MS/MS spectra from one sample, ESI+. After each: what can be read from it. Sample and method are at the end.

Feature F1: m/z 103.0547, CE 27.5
peak 51.0238 / 3 C4H3+ (loss of C4H4)
peak 53.0394 / 28 C4H5+ (loss of C4H2)
peak 55.0186 / 2
peak 60.0214 / 3
peak 69.9191 / 4
peak 77.0392 / 10 C6H5+ (loss of C2H2)
peak 81.0341 / 2
peak 88.0161 / 1
peak 95.0496 / 22
peak 103.0547 / 100 precursor
Result: Ion formula C8H7+; adduct and structure open. Estimated probability 1.00.

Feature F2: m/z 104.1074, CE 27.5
peak 58.0660 / 5 C3H8N+ dimethyliminium
peak 59.0738 / 2
peak 60.0816 / 52 C3H10N+ protonated trimethylamine
peak 104.1075 / 100 precursor
Result: Choline, C[N+](C)(C)CCO; C5H14NO, [M]+. No standard was run. Likely class: Organonitrogen compounds. Estimated probability 0.93.
Possible structures for C5H14NO [M]+ (probability): Choline, C[N+](C)(C)CCO (93%) | other (7%)

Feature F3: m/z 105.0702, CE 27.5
peak 51.0238 / 2 C4H3+ (loss of C4H6)
peak 53.0395 / 13 C4H5+ (loss of C4H4)
peak 65.0394 / 1
peak 69.9393 / 2
peak 77.0393 / 5 C6H5+ (loss of C2H4)
peak 79.0549 / 53 C6H7+ (loss of C2H2)
peak 81.0342 / 1
peak 95.0497 / 13
peak 103.0547 / 36
peak 105.0703 / 100 precursor
Result: Ion formula C8H9+; adduct and structure open. Estimated probability 1.00.

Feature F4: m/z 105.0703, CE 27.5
peak 51.0238 / 3 C4H3+ (loss of C4H6)
peak 53.0395 / 17 C4H5+ (loss of C4H4)
peak 60.0451 / 2
peak 77.0394 / 3 C6H5+ (loss of C2H4)
peak 79.0549 / 54 C6H7+ (loss of C2H2)
peak 81.0341 / 1
peak 95.0497 / 13
peak 103.0547 / 35
peak 105.0703 / 100 precursor
Result: Ion formula C8H9+; adduct and structure open. Estimated probability 1.00.

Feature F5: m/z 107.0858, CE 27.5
peak 53.0394 / 6 C4H5+ (loss of C4H6)
peak 62.9907 / 3
peak 65.0394 / 15 C5H5+ (loss of C3H6)
peak 67.0550 / 4
peak 79.0549 / 36 C6H7+ (loss of C2H4)
peak 91.0548 / 100 C7H7+ (loss of CH4)
peak 92.0628 / 3
peak 95.0497 / 5
peak 105.0703 / 28
peak 107.0859 / 30 precursor
Result: Ion formula C8H11+; adduct and structure open. Estimated probability 1.00.
Possible structures for C8H12O [M+H-H2O]+ (probability): 2,5-dimethylcyclohexa-2,4-dien-1-ol, CC1=CC=C(C)C(O)C1 (7%) | 1,5-dimethylcyclohexa-2,4-dien-1-ol, CC1=CC=CC(C)(O)C1 (6%) | 1,4-dimethylcyclohexa-2,4-dien-1-ol, CC1=CCC(C)(O)C=C1 (5%) | other (82%)

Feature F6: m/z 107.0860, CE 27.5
peak 53.0395 / 5 C4H5+ (loss of C4H6)
peak 65.0394 / 15 C5H5+ (loss of C3H6)
peak 67.0550 / 3
peak 79.0549 / 24 C6H7+ (loss of C2H4)
peak 91.0548 / 100 C7H7+ (loss of CH4)
peak 92.0628 / 3
peak 95.0497 / 5
peak 105.0453 / 2
peak 105.0703 / 30
peak 107.0859 / 29 precursor
Result: Ion formula C8H11+; adduct and structure open. Estimated probability 1.00.
Possible structures for C8H12O [M+H-H2O]+ (probability): 2,5-dimethylcyclohexa-2,4-dien-1-ol, CC1=CC=C(C)C(O)C1 (7%) | 1,5-dimethylcyclohexa-2,4-dien-1-ol, CC1=CC=CC(C)(O)C1 (6%) | 1,4-dimethylcyclohexa-2,4-dien-1-ol, CC1=CCC(C)(O)C=C1 (5%) | other (82%)

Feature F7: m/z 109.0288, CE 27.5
peak 51.0239 / 2
peak 53.0395 / 49 C4H5+ (loss of C2O2)
peak 81.0342 / 100 C5H5O+ (loss of CO)
peak 109.0289 / 11 precursor
Result: Ion formula C6H5O2+; adduct and structure open. Estimated probability 1.00.
Possible structures (probability): 1,4-benzoquinone, O=C1C=CC(=O)C=C1 as [M+H]+ (27%) | 5-Hydroxymethyl-2-furancarboxaldehyde, O=Cc1ccc(CO)o1 as [M+H-H2O]+ (10%) | 1,2-Benzoquinone, O=C1C=CC=CC1=O as [M+H]+ (6%) | other (57%)

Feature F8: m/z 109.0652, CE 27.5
peak 53.0395 / 22 C4H5+ (loss of C3H4O)
peak 55.0188 / 7 C3H3O+ (loss of C4H6)
peak 55.0551 / 6 C4H7+ (loss of C3H2O)
peak 65.0394 / 6 C5H5+ (loss of C2H4O)
peak 67.0551 / 44 C5H7+ (loss of C2H2O)
peak 79.0550 / 44 C6H7+ (loss of CH2O)
peak 81.0342 / 39 C5H5O+ (loss of C2H4)
peak 81.0706 / 47 C6H9+ (loss of CO)
peak 91.0548 / 13 C7H7+ (loss of H2O)
peak 109.0652 / 100 precursor
Result: Ion C7H9O+, likely [M+H]+ of C7H8O; structure open. Estimated probability 0.97.

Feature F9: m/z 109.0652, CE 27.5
peak 53.0395 / 44 C4H5+ (loss of C3H4O)
peak 55.0551 / 9 C4H7+ (loss of C3H2O)
peak 65.0395 / 5 C5H5+ (loss of C2H4O)
peak 67.0551 / 88 C5H7+ (loss of C2H2O)
peak 69.0707 / 5
peak 79.0549 / 26 C6H7+ (loss of CH2O)
peak 81.0342 / 68 C5H5O+ (loss of C2H4)
peak 81.0706 / 38 C6H9+ (loss of CO)
peak 94.0419 / 6
peak 109.0652 / 100 precursor
Result: Ion C7H9O+, likely [M+H]+ of C7H8O; structure open. Estimated probability 0.97.

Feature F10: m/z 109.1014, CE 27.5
peak 53.0394 / 7 C4H5+ (loss of C4H8)
peak 55.0551 / 11 C4H7+ (loss of C4H6)
peak 65.0394 / 5 C5H5+ (loss of C3H8)
peak 67.0550 / 100 C5H7+ (loss of C3H6)
peak 69.0707 / 6 C5H9+ (loss of C3H4)
peak 79.0549 / 11 C6H7+ (loss of C2H6)
peak 81.0341 / 7
peak 81.0705 / 34 C6H9+ (loss of C2H4)
peak 107.0859 / 4
peak 109.1015 / 46 precursor
Result: Ion formula C8H13+; adduct and structure open. Estimated probability 1.00.

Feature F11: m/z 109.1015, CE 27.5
peak 53.0395 / 15 C4H5+ (loss of C4H8)
peak 55.0551 / 12 C4H7+ (loss of C4H6)
peak 65.0394 / 5 C5H5+ (loss of C3H8)
peak 67.0551 / 100 C5H7+ (loss of C3H6)
peak 69.0707 / 7 C5H9+ (loss of C3H4)
peak 79.0550 / 14 C6H7+ (loss of C2H6)
peak 81.0342 / 23
peak 81.0706 / 34 C6H9+ (loss of C2H4)
peak 107.0860 / 4
peak 109.1016 / 44 precursor
Result: Ion formula C8H13+; adduct and structure open. Estimated probability 1.00.

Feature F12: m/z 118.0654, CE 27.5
peak 51.0238 / 1
peak 53.0395 / 3 C4H5+ (loss of C4H3N)
peak 65.0394 / 1
peak 72.0816 / 3
peak 76.9337 / 8
peak 91.0548 / 42 C7H7+ (loss of HCN)
peak 94.9442 / 2
peak 95.0497 / 3
peak 105.0452 / 2
peak 118.0656 / 100
Result: Ion formula C8H8N+; adduct and structure open. Estimated probability 1.00.

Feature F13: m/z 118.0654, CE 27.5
peak 53.0395 / 7 C4H5+ (loss of C4H3N)
peak 65.0394 / 2 C5H5+ (loss of C3H3N)
peak 70.0659 / 2
peak 72.0813 / 4
peak 76.9337 / 7
peak 77.0394 / 2 C6H5+ (loss of C2H3N)
peak 91.0548 / 39 C7H7+ (loss of HCN)
peak 95.0496 / 5
peak 105.0449 / 4
peak 118.0654 / 100 precursor
Result: Ion formula C8H8N+; adduct and structure open. Estimated probability 1.00.

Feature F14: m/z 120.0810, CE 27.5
peak 53.0395 / 6 C4H5+ (loss of C4H5N)
peak 65.0394 / 9 C5H5+ (loss of C3H5N)
peak 79.0549 / 7 C6H7+ (loss of C2H3N)
peak 91.0548 / 17 C7H7+ (loss of CH3N)
peak 92.0580 / 9
peak 93.0704 / 21 C7H9+ (loss of HCN)
peak 95.0496 / 8
peak 103.0547 / 99 C8H7+ (loss of NH3)
peak 105.0706 / 7
peak 120.0811 / 100 precursor
Result: Ion formula C8H10N+; adduct and structure open. Estimated probability 1.00.

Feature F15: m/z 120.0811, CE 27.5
peak 53.0395 / 5 C4H5+ (loss of C4H5N)
peak 65.0395 / 5 C5H5+ (loss of C3H5N)
peak 74.0610 / 4
peak 91.0549 / 16 C7H7+ (loss of CH3N)
peak 92.0501 / 5 C6H6N+ (loss of C2H4)
peak 92.0580 / 7
peak 93.0705 / 18 C7H9+ (loss of HCN)
peak 95.0497 / 5
peak 103.0547 / 92 C8H7+ (loss of NH3)
peak 120.0811 / 100 precursor
Result: Ion formula C8H10N+; adduct and structure open. Estimated probability 1.00.

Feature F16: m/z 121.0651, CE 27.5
peak 53.0395 / 30 C4H5+ (loss of C4H4O)
peak 55.0187 / 3
peak 77.0393 / 9 C6H5+ (loss of C2H4O)
peak 81.0342 / 3
peak 91.0548 / 69 C7H7+ (loss of CH2O)
peak 93.0704 / 60 C7H9+ (loss of CO)
peak 95.0496 / 27 C6H7O+ (loss of C2H2)
peak 103.0547 / 100 C8H7+ (loss of H2O)
peak 105.0452 / 16
peak 121.0651 / 87 precursor
Result: Ion formula C8H9O+; adduct and structure open. Estimated probability 1.00.

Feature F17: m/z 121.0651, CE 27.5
peak 51.0238 / 5 C4H3+ (loss of C4H6O)
peak 53.0395 / 35 C4H5+ (loss of C4H4O)
peak 77.0393 / 9 C6H5+ (loss of C2H4O)
peak 81.0340 / 4
peak 91.0548 / 73 C7H7+ (loss of CH2O)
peak 93.0704 / 58 C7H9+ (loss of CO)
peak 95.0497 / 31 C6H7O+ (loss of C2H2)
peak 103.0547 / 98 C8H7+ (loss of H2O)
peak 105.0451 / 16
peak 121.0651 / 100 precursor
Result: Ion formula C8H9O+; adduct and structure open. Estimated probability 1.00.

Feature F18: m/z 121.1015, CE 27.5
peak 53.0395 / 23 C4H5+ (loss of C5H8)
peak 65.0394 / 20 C5H5+ (loss of C4H8)
peak 79.0549 / 57 C6H7+ (loss of C3H6)
peak 91.0548 / 55 C7H7+ (loss of C2H6)
peak 93.0705 / 74 C7H9+ (loss of C2H4)
peak 95.0497 / 20
peak 103.0547 / 48
peak 105.0703 / 100 C8H9+ (loss of CH4)
peak 119.0859 / 14
peak 121.1015 / 56 precursor
Result: Ion formula C9H13+; adduct and structure open. Estimated probability 0.96.

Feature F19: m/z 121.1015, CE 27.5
peak 53.0395 / 23 C4H5+ (loss of C5H8)
peak 65.0394 / 22 C5H5+ (loss of C4H8)
peak 79.0549 / 58 C6H7+ (loss of C3H6)
peak 91.0548 / 64 C7H7+ (loss of C2H6)
peak 93.0704 / 100 C7H9+ (loss of C2H4)
peak 95.0497 / 20
peak 103.0547 / 49
peak 105.0703 / 96 C8H9+ (loss of CH4)
peak 119.0859 / 13
peak 121.1014 / 56 precursor
Result: Ion formula C9H13+; adduct and structure open. Estimated probability 0.96.

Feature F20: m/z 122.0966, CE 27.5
peak 79.0549 / 7 C6H7+ (loss of C2H5N)
peak 103.0547 / 5
peak 105.0703 / 100 C8H9+ (loss of NH3)
Result: Ion formula C8H12N+; adduct and structure open. Likely class: Benzene and substituted derivatives. Estimated probability 1.00.

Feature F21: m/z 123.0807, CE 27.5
peak 67.0550 / 46 C5H7+ (loss of C3H4O)
peak 79.0549 / 26 C6H7+ (loss of C2H4O)
peak 80.0502 / 29
peak 81.0705 / 100 C6H9+ (loss of C2H2O)
peak 95.0497 / 31 C6H7O+ (loss of C2H4)
peak 95.0861 / 44 C7H11+ (loss of CO)
peak 96.0449 / 18
peak 100.0249 / 18
peak 108.0577 / 34 C7H8O+•
peak 123.0807 / 84 precursor
Result: Ion C8H11O+, likely [M+H]+ of C8H10O; structure open. Estimated probability 0.94.
Possible structures for C8H10O [M+H]+ (probability): 4-Ethylphenol, CCc1ccc(O)cc1 (13%) | 1-Phenylethanol, CC(O)c1ccccc1 (7%) | 2-Ethylphenol, CCc1ccccc1O (4%) | 2-Methylbenzyl alcohol, Cc1ccccc1CO (3%) | other (73%)

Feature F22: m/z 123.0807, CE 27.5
peak 55.0551 / 14 C4H7+ (loss of C4H4O)
peak 67.0551 / 47 C5H7+ (loss of C3H4O)
peak 79.0550 / 27 C6H7+ (loss of C2H4O)
peak 80.0502 / 10
peak 81.0706 / 100 C6H9+ (loss of C2H2O)
peak 95.0496 / 11 C6H7O+ (loss of C2H4)
peak 95.0861 / 49 C7H11+ (loss of CO)
peak 105.0704 / 12 C8H9+ (loss of H2O)
peak 108.0574 / 31 C7H8O+•
peak 123.0807 / 87 precursor
Result: Ion C8H11O+, likely [M+H]+ of C8H10O; structure open. Likely class: Phenols. Estimated probability 0.95.
Possible structures for C8H10O [M+H]+ (probability): 3,4-Xylenol, Cc1ccc(O)cc1C (6%) | 2-Methylbenzyl alcohol, Cc1ccccc1CO (4%) | 2,4-dimethylphenol, Cc1ccc(O)c(C)c1 (4%) | 4-Ethylphenol, CCc1ccc(O)cc1 (4%) | 2,6-Xylenol, Cc1cccc(C)c1O (4%) | other (78%)

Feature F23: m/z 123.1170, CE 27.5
peak 55.0551 / 5 C4H7+ (loss of C5H8)
peak 67.0550 / 21 C5H7+ (loss of C4H8)
peak 79.0549 / 20 C6H7+ (loss of C3H8)
peak 80.0502 / 13
peak 81.0705 / 100 C6H9+ (loss of C3H6)
peak 95.0497 / 10
peak 95.0861 / 15 C7H11+ (loss of C2H4)
peak 96.0449 / 9
peak 100.0249 / 6
peak 123.1170 / 16 precursor
Result: Ion formula C9H15+; adduct and structure open. Estimated probability 1.00.

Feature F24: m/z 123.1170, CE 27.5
peak 55.0551 / 5 C4H7+ (loss of C5H8)
peak 57.0708 / 4
peak 67.0550 / 19 C5H7+ (loss of C4H8)
peak 79.0549 / 17 C6H7+ (loss of C3H8)
peak 80.0502 / 5
peak 81.0705 / 100 C6H9+ (loss of C3H6)
peak 95.0498 / 5
peak 95.0861 / 13 C7H11+ (loss of C2H4)
peak 96.0450 / 4
peak 123.1171 / 14 precursor
Result: Ion formula C9H15+; adduct and structure open. Estimated probability 1.00.

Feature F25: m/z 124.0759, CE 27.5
peak 79.0550 / 58 C6H7+ (loss of CH3NO)
peak 80.0502 / 19 C5H6N+ (loss of C2H4O)
peak 81.0580 / 35
peak 81.0706 / 40 C6H9+ (loss of HNCO)
peak 82.0658 / 52 C5H8N+ (loss of C2H2O)
peak 96.0450 / 41 C5H6NO+ (loss of C2H4)
peak 96.0813 / 58 C6H10N+ (loss of CO)
peak 112.0397 / 17
peak 119.0192 / 29
peak 124.0759 / 100 precursor
Result: Ion formula C7H10NO+; adduct and structure open. Estimated probability 1.00.

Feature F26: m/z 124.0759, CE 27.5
peak 65.0394 / 4
peak 79.0550 / 4
peak 80.0502 / 8 C5H6N+ (loss of C2H4O)
peak 92.0501 / 8 C6H6N+ (loss of CH4O)
peak 96.0450 / 29 C5H6NO+ (loss of C2H4)
peak 97.0289 / 4
peak 109.0527 / 100 C6H7NO+•
peak 112.0397 / 10
peak 119.0192 / 8
peak 124.0760 / 41 precursor
Result: Ion C7H10NO+, likely [M+H]+ of C7H9NO; structure open. Estimated probability 0.98.
Possible structures for C7H9NO [M+H]+ (probability): o-Anisidine, COc1ccccc1N (22%) | other (78%)

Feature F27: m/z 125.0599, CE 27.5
peak 53.0394 / 5 C4H5+ (loss of C3H4O2)
peak 69.0344 / 5 C4H5O+ (loss of C3H4O)
peak 71.0136 / 20 C3H3O2+ (loss of C4H6)
peak 79.0550 / 15 C6H7+ (loss of CH2O2)
peak 83.0499 / 7 C5H7O+ (loss of C2H2O)
peak 97.0290 / 22 C5H5O2+ (loss of C2H4)
peak 97.0654 / 100 C6H9O+ (loss of CO)
peak 107.0496 / 9 C7H7O+ (loss of H2O)
peak 107.0863 / 5
peak 125.0600 / 91 precursor
Result: Ion formula C7H9O2+; adduct and structure open. Estimated probability 1.00.

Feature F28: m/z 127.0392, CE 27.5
peak 53.0395 / 30 C4H5+ (loss of C2H2O3)
peak 55.0187 / 5 C3H3O+ (loss of C3H4O2)
peak 57.0344 / 6 C3H5O+ (loss of C3H2O2)
peak 69.0343 / 12 C4H5O+ (loss of C2H2O2)
peak 71.0136 / 15 C3H3O2+ (loss of C3H4O)
peak 71.0499 / 16 C4H7O+ (loss of C2O2)
peak 81.0342 / 100 C5H5O+ (loss of CH2O2)
peak 99.0446 / 8 C5H7O2+ (loss of CO)
peak 109.0288 / 79 C6H5O2+ (loss of H2O)
peak 127.0393 / 34 precursor
Result: Ion formula C6H7O3+; adduct and structure open. Likely class: Pyrans. Estimated probability 1.00.

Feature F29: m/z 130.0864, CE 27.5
peak 56.0503 / 4
peak 84.0814 / 100 C5H10N+ (loss of CH2O2)
peak 130.0864 / 11 precursor
Result: Ion C6H12NO2+, likely [M+H]+ of C6H11NO2; structure open. Estimated probability 0.98.
Possible structures for C6H11NO2 [M+H]+ (probability): Pipecolic acid, O=C(O)C1CCCCN1 (35%) | other (65%)

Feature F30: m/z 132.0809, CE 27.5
peak 79.0548 / 2
peak 86.0972 / 1
peak 90.9038 / 2
peak 91.0549 / 3 C7H7+ (loss of C2H3N)
peak 105.0703 / 10 C8H9+ (loss of HCN)
peak 115.0546 / 19 C9H7+ (loss of NH3)
peak 117.0577 / 58 C8H7N+•
peak 118.0609 / 2
peak 130.0651 / 7
peak 132.0809 / 100 precursor
Result: Ion formula C9H10N+; adduct and structure open. Likely class: Indoles and derivatives. Estimated probability 1.00.

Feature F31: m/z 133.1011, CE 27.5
peak 65.0394 / 2
peak 79.0549 / 3
peak 91.0548 / 100 C7H7+ (loss of C3H6)
peak 103.0546 / 2
peak 104.0625 / 16 C8H8+•
peak 105.0703 / 21 C8H9+ (loss of C2H4)
peak 133.1013 / 12 precursor
Result: Ion formula C10H13+; adduct and structure open. Estimated probability 0.99.

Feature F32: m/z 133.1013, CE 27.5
peak 79.0549 / 12 C6H7+ (loss of C4H6)
peak 91.0548 / 37 C7H7+ (loss of C3H6)
peak 93.0705 / 6 C7H9+ (loss of C3H4)
peak 103.0546 / 7 C8H7+ (loss of C2H6)
peak 105.0703 / 96 C8H9+ (loss of C2H4)
peak 115.0546 / 11
peak 117.0701 / 12 C9H9+ (loss of CH4)
peak 118.0780 / 12 C9H10+•
peak 131.0858 / 16
peak 133.1013 / 100 precursor
Result: Ion formula C10H13+; adduct and structure open. Likely class: Benzene and substituted derivatives. Estimated probability 1.00.

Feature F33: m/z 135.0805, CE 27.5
peak 55.0187 / 16 C3H3O+ (loss of C6H8)
peak 69.0342 / 12 C4H5O+ (loss of C5H6)
peak 79.0549 / 55 C6H7+ (loss of C3H4O)
peak 91.0548 / 100 C7H7+ (loss of C2H4O)
peak 93.0704 / 22 C7H9+ (loss of C2H2O)
peak 105.0703 / 34 C8H9+ (loss of CH2O)
peak 107.0859 / 61 C8H11+ (loss of CO)
peak 115.0546 / 28
peak 117.0702 / 19 C9H9+ (loss of H2O)
peak 135.0806 / 40 precursor
Result: Ion formula C9H11O+; adduct and structure open. Estimated probability 1.00.

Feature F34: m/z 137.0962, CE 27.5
peak 67.0551 / 80 C5H7+ (loss of C4H6O)
peak 81.0706 / 42 C6H9+ (loss of C3H4O)
peak 91.0548 / 52 C7H7+ (loss of C2H6O)
peak 94.0419 / 44 C6H6O+•
peak 95.0861 / 29 C7H11+ (loss of C2H2O)
peak 109.0652 / 52 C7H9O+ (loss of C2H4)
peak 109.1016 / 49 C8H13+ (loss of CO)
peak 122.0365 / 55
peak 122.0729 / 87 C8H10O+•
peak 137.0962 / 100 precursor
Result: Ion C9H13O+, likely [M+H]+ of C9H12O; structure open. Estimated probability 0.96.
Possible structures for C9H12O [M+H]+ (probability): Mesitol, Cc1cc(C)c(O)c(C)c1 (40%) | 2,4,4-trimethylcyclohexa-2,5-dien-1-one, CC1=CC(C)(C)C=CC1=O (20%) | 2,3,6-Trimethylphenol, Cc1ccc(C)c(O)c1C (6%) | 3,4,5-trimethylphenol, Cc1cc(O)cc(C)c1C (5%) | 2,3,5-trimethylphenol, Cc1cc(C)c(C)c(O)c1 (4%) | other (25%)

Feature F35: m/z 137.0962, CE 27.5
peak 67.0551 / 26 C5H7+ (loss of C4H6O)
peak 81.0706 / 11 C6H9+ (loss of C3H4O)
peak 91.0548 / 14 C7H7+ (loss of C2H6O)
peak 107.0496 / 24 C7H7O+ (loss of C2H6)
peak 109.1016 / 32 C8H13+ (loss of CO)
peak 119.0858 / 15 C9H11+ (loss of H2O)
peak 121.0650 / 10 C8H9O+ (loss of CH4)
peak 122.0366 / 9
peak 122.0729 / 100 C8H10O+•
peak 137.0962 / 80 precursor
Result: Ion formula C9H13O+; adduct and structure open. Estimated probability 1.00.

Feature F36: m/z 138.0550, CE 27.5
peak 65.0395 / 1 C5H5+ (loss of C2H3NO2)
peak 67.0551 / 1 C5H7+ (loss of C2HNO2)
peak 69.9333 / 1
peak 78.0346 / 1 C5H4N+ (loss of C2H4O2)
peak 92.0501 / 10 C6H6N+ (loss of CH2O2)
peak 93.0577 / 1
peak 94.0657 / 20 C6H8N+ (loss of CO2)
peak 96.0450 / 3 C5H6NO+ (loss of C2H2O)
peak 110.0605 / 10 C6H8NO+ (loss of CO)
peak 138.0551 / 100 precursor
Result: Ion formula C7H8NO2+; adduct and structure open. Likely class: Pyridines and derivatives. Estimated probability 1.00.

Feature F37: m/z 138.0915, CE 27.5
peak 53.0395 / 3
peak 91.0548 / 9 C7H7+ (loss of CH5NO)
peak 92.0501 / 4
peak 93.0705 / 15 C7H9+ (loss of CH3NO)
peak 94.0658 / 6 C6H8N+ (loss of C2H4O)
peak 95.0501 / 3
peak 103.0547 / 16 C8H7+ (loss of H2O + NH3)
peak 110.0604 / 4
peak 121.0651 / 100 C8H9O+ (loss of NH3)
peak 138.0914 / 2 precursor
Result: Ion formula C8H12NO+; adduct and structure open. Likely class: Benzene and substituted derivatives. Estimated probability 1.00.

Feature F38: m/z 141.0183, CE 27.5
peak 53.0395 / 16 C4H5+ (loss of C2O4)
peak 81.0342 / 37
peak 95.0134 / 100 C5H3O2+ (loss of CH2O2)
peak 95.0496 / 14
peak 97.0291 / 7 C5H5O2+ (loss of CO2)
peak 109.0288 / 9
peak 113.0237 / 9 C5H5O3+ (loss of CO)
peak 113.0600 / 7
peak 123.0080 / 19
peak 141.0183 / 16 precursor
Result: Ion formula C6H5O4+; adduct and structure open. Estimated probability 1.00.
Possible structures for C6H4O4 [M+H]+ (probability): 3,5-dihydroxycyclohexa-3,5-diene-1,2-dione, O=C1C=C(O)C=C(O)C1=O (8%) | 2-(5-oxofuran-2-ylidene)acetic acid, O=C(O)C=C1C=CC(=O)O1 (7%) | other (85%)

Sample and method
Source given for the study: Tamarindus indica
Instrument: Q Exactive
Dataset: Reference metabolome of Tamarindus indica, several tissues, redundant spectra removed
